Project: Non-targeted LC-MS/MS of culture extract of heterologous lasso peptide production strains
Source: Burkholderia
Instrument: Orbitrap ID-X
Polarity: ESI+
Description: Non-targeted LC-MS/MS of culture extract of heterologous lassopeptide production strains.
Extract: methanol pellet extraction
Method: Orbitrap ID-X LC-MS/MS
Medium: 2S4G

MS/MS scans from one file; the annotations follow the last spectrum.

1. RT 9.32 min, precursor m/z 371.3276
(268.2639,100) [C17H34NO+]  (115.0863,29) [C5H11N2O+]  (70.0648,18) [C4H8N+]  (89.0594,8)  (95.0853,8) [C7H11+]  (135.0438,6) [C8H7O2+]  (116.0704,5) [C5H10NO2+]  (67.0540,4)  (81.0695,3)  (109.1011,3)
2. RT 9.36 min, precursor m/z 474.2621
(333.2424,100) [C21H33O3+]  (131.0852,21) [C10H11+]  (91.0538,17) [C7H7+]  (302.2479,11) [C20H32NO+]  (117.0694,7) [C9H9+]  (171.1171,7) [C13H15+]  (145.1013,6) [C11H13+]  (105.0696,6) [C8H9+]  (155.0105,6) [C3H8O5P+]  (413.2112,5)
3. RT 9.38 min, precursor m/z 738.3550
(155.0730,100) [C11H9N+•]  (87.0454,33)  (259.1227,28)  (345.1616,25)  (241.1118,16)  (173.0840,14) [C11H11NO+•]  (431.2008,9)  (101.0613,9)  (291.1497,8)  (377.1890,8) [C28H25O+]
4. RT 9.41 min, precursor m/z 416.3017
(144.0656,100) [C6H10NO3+]  (96.0443,32) [C5H6NO+]  (126.0550,32) [C6H8NO2+]  (350.2692,11) [C21H36NO3+]  (84.0443,8) [C4H6NO+]  (109.0284,6) [C6H5O2+]  (98.0600,5) [C5H8NO+]  (99.0440,4) [C5H7O2+]  (332.2586,4)  (162.0761,3)
5. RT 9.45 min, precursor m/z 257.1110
(257.1115,100) [C15H17N2S+ (precursor)]  (228.0723,32) [C13H12N2S+•]  (130.0652,25) [C9H8N+]  (174.0375,20) [C10H8NS+]  (201.0486,16) [C11H9N2S+]  (95.0855,14) [C7H11+]  (227.0642,12) [C13H11N2S+]  (81.0700,10) [C6H9+]  (214.0562,9) [C12H10N2S+•]  (109.1008,9) [C8H13+]

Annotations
1 (371.3276): Ion formula C21H43N2O3+; adduct and structure open.
2 (474.2621): Level 3: LPE 18:4 | C23H40NO7P | [M+H]+.
3 (738.3550): Ion formula C33H56NO17+; adduct and structure open. Likely class: Carboxylic acids and derivatives. Estimated probability 0.97.
4 (416.3017): Tentative composition C22H42NO6+. Estimated probability 0.66.
5 (257.1110): C15H17N2S+; most likely C15H16N2S as [M+H]+. No structure assigned. Likely class: Indoles and derivatives. Estimated probability 0.94.
Candidates for C15H16N2S [M+H]+, with the chance of each: CCC(C)c1nc(-c2c[nH]c3ccccc23)cs1 (in silico): 0.20; none of these: 0.80
